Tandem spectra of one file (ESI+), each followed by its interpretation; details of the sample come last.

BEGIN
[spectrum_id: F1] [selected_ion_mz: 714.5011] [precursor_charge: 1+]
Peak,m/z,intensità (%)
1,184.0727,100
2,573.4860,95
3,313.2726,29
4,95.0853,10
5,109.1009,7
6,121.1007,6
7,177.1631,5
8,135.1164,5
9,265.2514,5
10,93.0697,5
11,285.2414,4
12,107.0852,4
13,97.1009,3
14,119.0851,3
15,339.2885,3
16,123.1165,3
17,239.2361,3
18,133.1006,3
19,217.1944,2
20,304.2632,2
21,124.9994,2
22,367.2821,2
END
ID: Fragments: 573.4860 C37H65O4+, 184.0727 C5H15NO4P+. Composition C39H73NO8P+; not identified further. Class: Glycerophospholipids. Confidence 0.99. Observed at 3221 s.

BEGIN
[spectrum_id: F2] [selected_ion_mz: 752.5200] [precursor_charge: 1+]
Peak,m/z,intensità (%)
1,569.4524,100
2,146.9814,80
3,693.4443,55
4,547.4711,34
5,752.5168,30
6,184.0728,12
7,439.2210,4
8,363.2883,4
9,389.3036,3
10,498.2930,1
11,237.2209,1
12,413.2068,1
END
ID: Peaks explained: 693.4443 C37H67NaO8P+, 439.2210 C21H37NaO6P+, 146.9814 C2H5NaO4P+. C40H76NNaO8P+; most likely C40H76NO8P as [M+Na]+. No structure assigned. Class: Glycerophospholipids. Confidence 0.98. Observed at 3004 s.

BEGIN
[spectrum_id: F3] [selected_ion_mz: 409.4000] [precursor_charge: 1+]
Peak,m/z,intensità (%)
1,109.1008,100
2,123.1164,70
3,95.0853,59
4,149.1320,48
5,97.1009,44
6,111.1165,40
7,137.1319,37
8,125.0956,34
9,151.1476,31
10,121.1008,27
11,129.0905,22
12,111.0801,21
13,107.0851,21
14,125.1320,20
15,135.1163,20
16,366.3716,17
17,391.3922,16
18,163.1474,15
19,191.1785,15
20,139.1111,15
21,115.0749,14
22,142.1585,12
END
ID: Fragment formulas: 149.1320 C11H17+, 123.1164 C9H15+, 109.1008 C8H13+, 95.0853 C7H11+. C27H53O2+; most likely C27H52O2 as [M+H]+. No structure assigned. Confidence 0.93. Observed at 2877 s.

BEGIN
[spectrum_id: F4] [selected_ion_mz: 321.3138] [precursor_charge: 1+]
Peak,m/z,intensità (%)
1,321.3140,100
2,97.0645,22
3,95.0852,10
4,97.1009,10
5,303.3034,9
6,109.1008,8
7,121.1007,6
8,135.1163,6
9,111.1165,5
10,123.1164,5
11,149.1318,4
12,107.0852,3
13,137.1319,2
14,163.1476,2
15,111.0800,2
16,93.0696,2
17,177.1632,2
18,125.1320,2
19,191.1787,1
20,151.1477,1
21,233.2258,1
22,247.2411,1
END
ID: Peaks explained: 97.0645 C6H9O+, 95.0852 C7H11+. Level 3: related to the [M+H-H2O]+ ion of Lactobacillic acid, CCCCCCC1CC1CCCCCCCCCC(=O)O, with +C3H6 (+42.0470 Da). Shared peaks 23, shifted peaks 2. Ion formula C22H41O+. Treat the relationship as a lead only. Observed at 2821 s.

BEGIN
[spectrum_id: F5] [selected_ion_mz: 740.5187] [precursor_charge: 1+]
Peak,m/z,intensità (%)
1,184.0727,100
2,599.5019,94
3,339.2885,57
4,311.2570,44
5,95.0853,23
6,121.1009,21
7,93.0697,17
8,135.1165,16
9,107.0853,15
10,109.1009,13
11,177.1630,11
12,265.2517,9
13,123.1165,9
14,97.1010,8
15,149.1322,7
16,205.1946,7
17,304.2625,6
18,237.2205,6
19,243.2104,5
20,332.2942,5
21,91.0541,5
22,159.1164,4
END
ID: Main product ions: 599.5019 C39H67O4+, 339.2885 C21H39O3+, 184.0727 C5H15NO4P+. Composition C41H75NO8P+; not identified further. Class: Glycerophospholipids. Confidence 1.00. Observed at 3248 s.

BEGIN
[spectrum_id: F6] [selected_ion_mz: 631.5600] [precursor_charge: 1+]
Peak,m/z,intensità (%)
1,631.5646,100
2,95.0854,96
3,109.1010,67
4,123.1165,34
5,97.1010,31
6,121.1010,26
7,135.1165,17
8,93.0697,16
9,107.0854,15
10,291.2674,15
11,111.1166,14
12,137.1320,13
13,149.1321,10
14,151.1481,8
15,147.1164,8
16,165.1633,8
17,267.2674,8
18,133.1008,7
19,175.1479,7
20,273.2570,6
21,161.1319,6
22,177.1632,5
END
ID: Best ion formula, uncertain: C41H75O4+. Observed at 3273 s.

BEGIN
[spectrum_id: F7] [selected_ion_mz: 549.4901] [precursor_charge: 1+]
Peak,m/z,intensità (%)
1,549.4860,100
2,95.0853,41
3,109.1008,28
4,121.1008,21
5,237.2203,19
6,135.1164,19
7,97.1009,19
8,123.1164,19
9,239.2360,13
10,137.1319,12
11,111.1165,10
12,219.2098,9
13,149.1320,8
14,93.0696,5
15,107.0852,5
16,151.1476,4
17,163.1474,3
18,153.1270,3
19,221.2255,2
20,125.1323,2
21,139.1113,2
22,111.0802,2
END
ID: Fragment formulas: 121.1008 C9H13+, 109.1008 C8H13+, 95.0853 C7H11+. C35H65O4+; most likely C35H66O5 as [M+H-H2O]+. No structure assigned. Class: Glycerolipids. Confidence 0.92. Observed at 2761 s.

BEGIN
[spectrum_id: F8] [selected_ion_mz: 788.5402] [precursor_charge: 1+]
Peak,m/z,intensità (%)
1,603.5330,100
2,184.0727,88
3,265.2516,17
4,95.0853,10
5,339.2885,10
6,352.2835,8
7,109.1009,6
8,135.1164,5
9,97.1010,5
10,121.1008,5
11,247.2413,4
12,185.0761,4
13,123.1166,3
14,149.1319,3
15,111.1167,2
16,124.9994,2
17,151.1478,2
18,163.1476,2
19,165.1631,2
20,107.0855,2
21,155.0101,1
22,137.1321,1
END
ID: Fragments: 603.5330 C39H71O4+, 265.2516 C18H33O+. phosphatidylserine; PS 36:2; C42H78NO10P; [M+H]+. Observed at 3088 s.

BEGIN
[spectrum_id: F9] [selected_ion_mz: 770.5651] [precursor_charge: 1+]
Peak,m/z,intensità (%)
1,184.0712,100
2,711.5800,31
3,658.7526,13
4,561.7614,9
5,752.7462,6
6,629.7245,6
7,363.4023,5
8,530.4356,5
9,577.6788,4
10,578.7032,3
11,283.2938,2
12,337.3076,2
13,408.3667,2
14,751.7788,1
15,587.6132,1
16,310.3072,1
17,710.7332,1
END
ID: Composition C43H81NO8P+; not identified further. Class: Glycerophospholipids. Confidence 0.95. Observed at 3168 s.

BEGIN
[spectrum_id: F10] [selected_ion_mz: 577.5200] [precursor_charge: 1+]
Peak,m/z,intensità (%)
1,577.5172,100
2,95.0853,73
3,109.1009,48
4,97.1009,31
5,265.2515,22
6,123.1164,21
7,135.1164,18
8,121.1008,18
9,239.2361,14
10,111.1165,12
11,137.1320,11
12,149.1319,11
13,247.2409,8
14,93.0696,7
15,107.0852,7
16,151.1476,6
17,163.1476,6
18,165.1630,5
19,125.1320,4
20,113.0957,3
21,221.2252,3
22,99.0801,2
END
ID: Main product ions: 109.1009 C8H13+, 95.0853 C7H11+. Composition C37H69O4+; not identified further. Class: Glycerolipids. Confidence 1.00. Observed at 3012 s.

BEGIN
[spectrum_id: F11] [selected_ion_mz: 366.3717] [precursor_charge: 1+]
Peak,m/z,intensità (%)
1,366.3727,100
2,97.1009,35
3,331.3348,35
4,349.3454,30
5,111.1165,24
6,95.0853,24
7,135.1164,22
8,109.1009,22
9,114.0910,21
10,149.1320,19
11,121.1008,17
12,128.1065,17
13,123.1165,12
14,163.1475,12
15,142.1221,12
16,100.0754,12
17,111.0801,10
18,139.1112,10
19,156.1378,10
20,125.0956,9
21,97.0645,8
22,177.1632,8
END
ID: Peaks explained: 349.3454 C24H45O+, 331.3348 C24H43+, 111.1165 C8H15+, 97.1009 C7H13+. C24H48NO+; most likely C24H47NO as [M+H]+. No structure assigned. Class: Fatty Acyls. Confidence 0.98. Observed at 2915 s.

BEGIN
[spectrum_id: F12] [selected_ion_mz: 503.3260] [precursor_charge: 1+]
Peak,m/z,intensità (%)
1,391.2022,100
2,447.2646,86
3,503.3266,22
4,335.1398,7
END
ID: Fragments: 447.2646 C26H40O4P+, 391.2022 C22H32O4P+. C30H48O4P+; most likely C30H47O4P as [M+H]+. No structure assigned. Confidence 0.97. Observed at 3003 s.

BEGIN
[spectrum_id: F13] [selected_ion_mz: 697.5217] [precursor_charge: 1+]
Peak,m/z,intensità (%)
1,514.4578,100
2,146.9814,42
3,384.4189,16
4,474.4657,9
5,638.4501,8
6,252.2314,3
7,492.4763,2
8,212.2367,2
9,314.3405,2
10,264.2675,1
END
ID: Fragment formulas: 638.4501 C34H66NNaO6P+, 384.4189 C25H54NO+, 146.9814 C2H5NaO4P+. Lipid SM 32:1;O2 (C37H75N2O6P, [M+Na]+); chains and positions are not fixed. Confidence 0.95. Observed at 2783 s.

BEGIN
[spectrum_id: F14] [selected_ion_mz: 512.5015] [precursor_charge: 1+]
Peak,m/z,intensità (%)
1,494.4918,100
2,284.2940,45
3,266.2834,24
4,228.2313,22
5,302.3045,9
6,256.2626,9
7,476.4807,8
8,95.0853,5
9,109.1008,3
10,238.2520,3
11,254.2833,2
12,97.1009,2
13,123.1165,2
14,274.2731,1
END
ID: Peaks explained: 494.4918 C32H64NO2+, 284.2940 C18H38NO+, 266.2834 C18H36N+. Cer 32:0;O2, C32H65NO3, [M+H]+ (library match). Belongs to ceramide. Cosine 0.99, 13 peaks. Observed at 3295 s.

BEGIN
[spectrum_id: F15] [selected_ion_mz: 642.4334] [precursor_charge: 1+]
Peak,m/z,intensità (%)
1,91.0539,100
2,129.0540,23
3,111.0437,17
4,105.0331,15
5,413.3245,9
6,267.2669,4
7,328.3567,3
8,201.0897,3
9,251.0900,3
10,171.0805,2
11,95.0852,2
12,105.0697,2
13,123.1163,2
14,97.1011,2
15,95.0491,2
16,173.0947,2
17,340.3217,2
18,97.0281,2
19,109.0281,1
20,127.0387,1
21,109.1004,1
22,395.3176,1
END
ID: Fragment formulas: 129.0540 C6H9O3+, 111.0437 C6H7O2+, 105.0331 C7H5O+, 91.0539 C7H7+. C38H60NO7+; most likely C38H56O7 as [M+NH4]+. No structure assigned. Confidence 0.97. Observed at 2744 s.
Ranked candidates for C38H56O7 [M+NH4]+: CCCCCCCCCCCCCCCCCC(=O)OCC(O)C1OC(c2ccccc2)OC2COC(c3ccccc3)OC21 (0.07); CC(C)CCCCCCCCCCCCCCC(=O)OCC(O)C1OC(c2ccccc2)OC2COC(c3ccccc3)OC21 (0.04); other (0.89)

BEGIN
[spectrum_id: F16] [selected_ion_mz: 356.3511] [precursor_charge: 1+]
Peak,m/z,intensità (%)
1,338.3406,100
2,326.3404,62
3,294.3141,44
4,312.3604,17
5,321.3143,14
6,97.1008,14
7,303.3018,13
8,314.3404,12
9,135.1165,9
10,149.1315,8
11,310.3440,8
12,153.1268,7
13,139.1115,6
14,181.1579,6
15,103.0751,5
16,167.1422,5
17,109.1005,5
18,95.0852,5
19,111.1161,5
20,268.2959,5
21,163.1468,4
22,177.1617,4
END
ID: Fragments: 338.3406 C22H44NO+, 326.3404 C21H44NO+, 321.3143 C22H41O+, 312.3604 C21H46N+, 294.3141 C20H40N+, 97.1008 C7H13+. C22H46NO2+; most likely C22H45NO2 as [M+H]+. No structure assigned. Confidence 0.90. Observed at 2815 s.
Ranked candidates for C22H45NO2 [M+H]+: n-oleyldiethanolamine, CCCCCCCCC=CCCCCCCCCN(CCO)CCO (0.12); other (0.88)

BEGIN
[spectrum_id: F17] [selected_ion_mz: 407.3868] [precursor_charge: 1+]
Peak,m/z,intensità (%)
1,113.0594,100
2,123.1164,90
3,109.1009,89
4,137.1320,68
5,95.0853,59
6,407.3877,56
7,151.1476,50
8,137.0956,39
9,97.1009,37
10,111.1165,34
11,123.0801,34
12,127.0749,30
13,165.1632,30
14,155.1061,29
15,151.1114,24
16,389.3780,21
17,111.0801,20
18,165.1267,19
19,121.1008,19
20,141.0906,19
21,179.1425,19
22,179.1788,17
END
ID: Assigned ions: 137.1320 C10H17+, 123.1164 C9H15+, 113.0594 C6H9O2+, 109.1009 C8H13+. Composition C27H51O2+; not identified further. Confidence 0.94. Observed at 2866 s.

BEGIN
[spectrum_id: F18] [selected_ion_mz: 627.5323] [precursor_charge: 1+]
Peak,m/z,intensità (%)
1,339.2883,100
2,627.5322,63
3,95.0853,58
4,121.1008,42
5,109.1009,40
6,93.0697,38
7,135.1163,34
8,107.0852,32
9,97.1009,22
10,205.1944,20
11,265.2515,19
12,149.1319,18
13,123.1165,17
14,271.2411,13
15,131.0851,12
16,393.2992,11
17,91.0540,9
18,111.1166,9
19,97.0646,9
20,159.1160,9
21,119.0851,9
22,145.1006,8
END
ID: Main product ions: 339.2883 C21H39O3+, 121.1008 C9H13+, 109.1009 C8H13+, 95.0853 C7H11+. C41H71O4+; most likely C41H72O5 as [M+H-H2O]+. No structure assigned. Class: Glycerolipids. Confidence 0.96. Observed at 3054 s.

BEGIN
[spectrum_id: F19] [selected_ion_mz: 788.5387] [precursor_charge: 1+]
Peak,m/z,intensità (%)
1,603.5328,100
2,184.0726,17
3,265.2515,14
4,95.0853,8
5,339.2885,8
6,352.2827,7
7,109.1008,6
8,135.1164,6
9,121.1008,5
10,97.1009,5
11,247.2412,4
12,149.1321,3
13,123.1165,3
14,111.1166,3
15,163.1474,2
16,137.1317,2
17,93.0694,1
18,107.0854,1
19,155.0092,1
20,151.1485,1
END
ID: Fragments: 603.5328 C39H71O4+, 352.2827 C21H38NO3+, 339.2885 C21H39O3+, 265.2515 C18H33O+, 109.1008 C8H13+, 95.0853 C7H11+. Level 3: PS 36:2 | C42H78NO10P | [M+H]+. Sum composition; the individual chains are not resolved. Observed at 3148 s.

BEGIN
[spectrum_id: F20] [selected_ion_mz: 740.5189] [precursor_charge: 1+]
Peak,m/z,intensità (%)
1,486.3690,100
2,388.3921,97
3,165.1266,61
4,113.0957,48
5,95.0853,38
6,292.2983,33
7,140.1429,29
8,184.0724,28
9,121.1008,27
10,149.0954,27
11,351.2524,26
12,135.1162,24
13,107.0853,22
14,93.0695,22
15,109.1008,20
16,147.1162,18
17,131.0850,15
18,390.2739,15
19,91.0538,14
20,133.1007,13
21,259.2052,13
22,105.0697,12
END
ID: Composition C41H75NO8P+; not identified further. Class: Glycerophospholipids. Confidence 1.00. Observed at 2687 s.

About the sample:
Source: Homo sapiens
Acquired on: LTQ Orbitrap Velos
Study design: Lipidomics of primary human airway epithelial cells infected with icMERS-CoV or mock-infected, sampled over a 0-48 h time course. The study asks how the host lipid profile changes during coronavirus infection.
Run details: time: 36 h; treatment: mock infection; material: primary human airway epithelial cells; method: lipidomics LC-MS/MS positive mode, HSS T3 column, LTQ Orbitrap Velos
Project: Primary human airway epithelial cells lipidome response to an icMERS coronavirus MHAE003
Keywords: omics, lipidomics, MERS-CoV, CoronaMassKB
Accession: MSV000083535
